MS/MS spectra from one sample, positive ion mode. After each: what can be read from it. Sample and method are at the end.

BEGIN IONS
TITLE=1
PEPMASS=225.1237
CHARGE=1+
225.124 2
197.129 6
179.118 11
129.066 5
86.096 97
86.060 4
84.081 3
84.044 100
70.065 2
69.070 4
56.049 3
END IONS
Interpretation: Fragment formulas: 197.129 C10H17N2O2+, 179.118 C10H15N2O+, 129.066 C5H9N2O2+, 86.096 C5H12N+, 84.044 C4H6NO+. Ion formula C11H17N2O3+; adduct and structure open. Observed at 154 s.
Structure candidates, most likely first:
- Pyroglutamylleucine, CC(C)CC(NC(=O)C1CCC(=O)N1)C(=O)O as [M+H-H2O]+, p=0.14
- CC(C)CC1NC(=O)C(CCC(=O)O)NC1=O as [M+H-H2O]+, p=0.13
- CC(C)CC1NC(=O)C2CC(=O)CN2C1=O as [M+H]+ (in silico), p=0.03
- something else, p=0.70

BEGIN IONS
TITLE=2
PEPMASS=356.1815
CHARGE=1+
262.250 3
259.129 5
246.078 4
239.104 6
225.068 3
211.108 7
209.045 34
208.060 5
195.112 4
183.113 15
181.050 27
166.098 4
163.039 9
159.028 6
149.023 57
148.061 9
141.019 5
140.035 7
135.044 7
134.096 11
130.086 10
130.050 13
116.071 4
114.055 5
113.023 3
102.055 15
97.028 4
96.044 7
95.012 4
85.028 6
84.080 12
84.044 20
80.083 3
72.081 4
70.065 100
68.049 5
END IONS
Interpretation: Fragment formulas: 209.045 C10H9O5+, 181.050 C9H9O4+, 149.023 C8H5O3+, 70.065 C4H8N+. Likely formula C16H25N3O6 ([M+H]+, ion C16H26N3O6+). Observed at 156 s.

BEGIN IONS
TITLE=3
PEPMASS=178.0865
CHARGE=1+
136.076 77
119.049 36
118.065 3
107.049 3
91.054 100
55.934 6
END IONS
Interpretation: Peaks explained: 136.076 C8H10NO+, 119.049 C8H7O+, 91.054 C7H7+. Ion formula C10H12NO2+; adduct and structure open. Observed at 152 s.
Structure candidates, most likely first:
- N-[(E)-2-(4-hydroxyphenyl)ethenyl]acetamide, CC(=O)NC=Cc1ccc(O)cc1 as [M+H]+, p=0.19
- N-acetyloctopamine, CC(=O)NCC(O)c1ccc(O)cc1 as [M+H-H2O]+, p=0.03
- something else, p=0.78

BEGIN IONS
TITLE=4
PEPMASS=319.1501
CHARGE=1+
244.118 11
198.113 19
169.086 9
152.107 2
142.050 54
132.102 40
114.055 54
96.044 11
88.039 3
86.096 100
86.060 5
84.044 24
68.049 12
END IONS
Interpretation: Likely formula C13H22N2O7 ([M+H]+, ion C13H23N2O7+). Class: Carboxylic acids and derivatives. Observed at 159 s.

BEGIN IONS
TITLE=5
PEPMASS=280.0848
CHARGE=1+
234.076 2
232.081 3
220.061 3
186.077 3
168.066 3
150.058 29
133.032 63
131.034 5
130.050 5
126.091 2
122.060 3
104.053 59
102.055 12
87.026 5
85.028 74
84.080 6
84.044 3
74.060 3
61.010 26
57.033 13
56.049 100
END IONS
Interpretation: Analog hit: gamma-Glutamylmethionine | CSCCC(NC(=O)CCC(N)C(=O)O)C(=O)O | [M+H]+ | delta +0.9840 | +O -HN. Formula C10H17NO6S, [M+H]+. Likely change: NH replaced by O (such as amide to acid). The link is tentative. Observed at 153 s.

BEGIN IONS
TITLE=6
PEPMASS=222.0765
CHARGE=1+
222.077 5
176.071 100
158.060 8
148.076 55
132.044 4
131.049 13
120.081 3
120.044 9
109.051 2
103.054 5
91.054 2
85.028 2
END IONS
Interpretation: Level 3: related to the [M+H]+ ion of Indole-3-pyrubate, O=C(O)C(=O)Cc1c[nH]c2ccccc12, with +H2O (+18.0106 Da). Ion formula C11H12NO4+. Reads as water added: a hydrated form, or a less dehydrated ion of the same compound. The scaffold is a hypothesis. Observed at 153 s.

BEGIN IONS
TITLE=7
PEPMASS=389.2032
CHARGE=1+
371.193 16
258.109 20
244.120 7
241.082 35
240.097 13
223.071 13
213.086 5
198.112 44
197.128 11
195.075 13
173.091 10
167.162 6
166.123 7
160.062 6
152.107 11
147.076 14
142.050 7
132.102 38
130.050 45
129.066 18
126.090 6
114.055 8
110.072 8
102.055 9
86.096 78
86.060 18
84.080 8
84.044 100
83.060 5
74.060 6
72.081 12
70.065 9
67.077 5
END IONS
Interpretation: Likely formula C16H28N4O7 ([M+H]+, ion C16H29N4O7+). Observed at 156 s.
Structure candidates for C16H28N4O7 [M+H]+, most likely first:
- Glu-Gln-Leu, CC(C)CC(NC(=O)C(CCC(N)=O)NC(=O)C(N)CCC(=O)O)C(=O)O, p=0.13
- something else, p=0.87

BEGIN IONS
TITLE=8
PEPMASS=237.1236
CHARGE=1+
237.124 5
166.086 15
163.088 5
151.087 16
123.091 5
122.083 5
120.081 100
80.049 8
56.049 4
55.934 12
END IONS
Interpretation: Fragment formulas: 166.086 C9H12NO2+, 151.087 C8H11N2O+, 120.081 C8H10N+. Likely formula C12H16N2O3 ([M+H]+, ion C12H17N2O3+). Observed at 152 s.
Structure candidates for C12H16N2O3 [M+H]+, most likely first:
- Ala-phe, CC(N)C(=O)NC(Cc1ccccc1)C(=O)O, p=0.30
- beta-Ala-Phe, NCCC(=O)NC(Cc1ccccc1)C(=O)O, p=0.03
- something else, p=0.67

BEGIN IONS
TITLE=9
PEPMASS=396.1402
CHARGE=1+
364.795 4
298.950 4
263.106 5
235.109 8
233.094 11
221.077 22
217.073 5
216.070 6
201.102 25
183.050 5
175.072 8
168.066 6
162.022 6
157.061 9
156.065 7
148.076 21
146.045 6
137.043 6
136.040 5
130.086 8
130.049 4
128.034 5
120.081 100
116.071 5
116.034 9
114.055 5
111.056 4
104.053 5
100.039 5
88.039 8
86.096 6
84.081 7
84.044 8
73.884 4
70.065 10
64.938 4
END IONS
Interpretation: Fragments: 221.077 C7H13N2O6+, 201.102 C12H13N2O+, 148.076 C9H10NO+, 120.081 C8H10N+, 116.034 C4H6NO3+, 70.065 C4H8N+. Likely formula C17H21N3O8 ([M+H]+, ion C17H22N3O8+). Observed at 151 s.

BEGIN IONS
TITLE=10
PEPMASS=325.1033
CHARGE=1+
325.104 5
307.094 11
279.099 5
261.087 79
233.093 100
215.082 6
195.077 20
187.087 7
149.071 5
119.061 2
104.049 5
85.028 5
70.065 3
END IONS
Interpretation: Likely formula C14H16N2O7 ([M+H]+, ion C14H17N2O7+). Class: Carboxylic acids and derivatives. Observed at 155 s.

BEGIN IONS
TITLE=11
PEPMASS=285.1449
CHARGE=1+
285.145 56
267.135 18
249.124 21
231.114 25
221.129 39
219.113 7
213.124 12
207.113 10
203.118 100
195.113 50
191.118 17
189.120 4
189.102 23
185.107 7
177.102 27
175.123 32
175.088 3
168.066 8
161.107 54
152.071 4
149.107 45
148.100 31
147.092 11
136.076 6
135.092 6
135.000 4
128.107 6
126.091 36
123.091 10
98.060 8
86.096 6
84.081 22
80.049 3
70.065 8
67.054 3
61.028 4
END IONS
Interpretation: Main product ions: 221.129 C12H17N2O2+, 203.118 C12H15N2O+, 195.113 C10H15N2O2+, 161.107 C10H13N2+, 149.107 C9H13N2+, 126.091 C7H12NO+. Likely formula C13H20N2O5 ([M+H]+, ion C13H21N2O5+). Observed at 152 s.

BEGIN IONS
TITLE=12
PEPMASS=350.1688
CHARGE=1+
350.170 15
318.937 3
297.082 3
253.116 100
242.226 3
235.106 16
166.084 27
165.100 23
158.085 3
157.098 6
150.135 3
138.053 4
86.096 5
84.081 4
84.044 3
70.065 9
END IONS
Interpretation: Likely formula C15H25N3O5 ([M+Na]+, ion C15H25N3NaO5+). Class: Carboxylic acids and derivatives. Observed at 155 s.
Structure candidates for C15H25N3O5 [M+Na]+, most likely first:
- CC(=O)NCCCCC(NC(C)=O)C(=O)N1CCCC1C(=O)O (in silico), p=0.17
- something else, p=0.83

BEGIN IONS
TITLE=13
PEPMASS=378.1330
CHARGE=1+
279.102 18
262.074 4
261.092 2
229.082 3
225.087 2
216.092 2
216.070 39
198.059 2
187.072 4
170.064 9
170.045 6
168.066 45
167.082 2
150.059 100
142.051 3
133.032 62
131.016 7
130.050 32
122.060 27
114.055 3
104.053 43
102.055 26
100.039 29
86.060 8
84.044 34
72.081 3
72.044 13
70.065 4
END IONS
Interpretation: Peaks explained: 168.066 C8H10NO3+, 150.059 C5H12NO2S+, 133.032 C5H9O2S+. Likely formula C14H23N3O7S ([M+H]+, ion C14H24N3O7S+). Observed at 156 s.
Structure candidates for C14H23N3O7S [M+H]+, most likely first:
- CSCCC(NC(=O)CCC(NC(=O)CNC(C)=O)C(=O)O)C(=O)O (in silico), p=0.19
- something else, p=0.81

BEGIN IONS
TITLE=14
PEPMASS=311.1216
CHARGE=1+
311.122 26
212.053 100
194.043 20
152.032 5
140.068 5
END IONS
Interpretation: Likely formula C12H20N2O6 ([M+Na]+, ion C12H20N2NaO6+). Class: Carboxylic acids and derivatives. Observed at 159 s.
Structure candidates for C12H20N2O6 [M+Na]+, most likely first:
- CC(=O)NC(CCC(=O)NC(C(=O)O)C(C)C)C(=O)O (in silico), p=0.19
- CCCC(NC(=O)CCC(NC(C)=O)C(=O)O)C(=O)O, p=0.08
- something else, p=0.73

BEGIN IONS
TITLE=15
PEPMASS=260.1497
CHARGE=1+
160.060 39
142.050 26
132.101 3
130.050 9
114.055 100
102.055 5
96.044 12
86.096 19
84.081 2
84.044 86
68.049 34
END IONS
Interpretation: Likely formula C12H21NO5 ([M+H]+, ion C12H22NO5+). Observed at 157 s.

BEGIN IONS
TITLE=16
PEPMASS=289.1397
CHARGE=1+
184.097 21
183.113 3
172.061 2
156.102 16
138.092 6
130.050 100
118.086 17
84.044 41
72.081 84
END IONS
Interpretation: Fragments: 130.050 C5H8NO3+, 84.044 C4H6NO+, 72.081 C4H10N+. Likely formula C12H20N2O6 ([M+H]+, ion C12H21N2O6+). Class: Carboxylic acids and derivatives. Observed at 159 s.
Structure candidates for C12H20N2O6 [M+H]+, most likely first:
- CC(=O)NC(CCC(=O)NC(C(=O)O)C(C)C)C(=O)O (in silico), p=0.22
- something else, p=0.78

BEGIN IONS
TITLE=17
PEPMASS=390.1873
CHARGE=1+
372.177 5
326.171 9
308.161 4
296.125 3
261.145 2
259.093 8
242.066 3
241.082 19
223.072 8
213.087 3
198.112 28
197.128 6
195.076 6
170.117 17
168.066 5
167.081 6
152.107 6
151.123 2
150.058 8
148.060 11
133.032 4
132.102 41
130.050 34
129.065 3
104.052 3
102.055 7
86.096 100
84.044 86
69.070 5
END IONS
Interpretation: Likely formula C16H27N3O8 ([M+H]+, ion C16H28N3O8+). Class: Carboxylic acids and derivatives. Observed at 159 s.

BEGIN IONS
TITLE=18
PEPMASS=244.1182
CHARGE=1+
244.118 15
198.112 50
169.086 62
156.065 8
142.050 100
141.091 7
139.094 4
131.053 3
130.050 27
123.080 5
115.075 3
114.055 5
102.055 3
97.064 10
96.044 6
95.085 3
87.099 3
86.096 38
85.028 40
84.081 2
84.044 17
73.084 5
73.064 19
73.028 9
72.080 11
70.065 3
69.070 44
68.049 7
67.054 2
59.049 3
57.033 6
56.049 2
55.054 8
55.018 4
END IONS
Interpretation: Ion formula C11H18NO5+; adduct and structure open. Class: Carboxylic acids and derivatives. Observed at 158 s.

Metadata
Organism: Amycolatopsis japonicum
MS platform: Orbitrap ID-X
Preparation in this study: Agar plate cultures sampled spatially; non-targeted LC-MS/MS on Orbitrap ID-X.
Setting: agar plate
Data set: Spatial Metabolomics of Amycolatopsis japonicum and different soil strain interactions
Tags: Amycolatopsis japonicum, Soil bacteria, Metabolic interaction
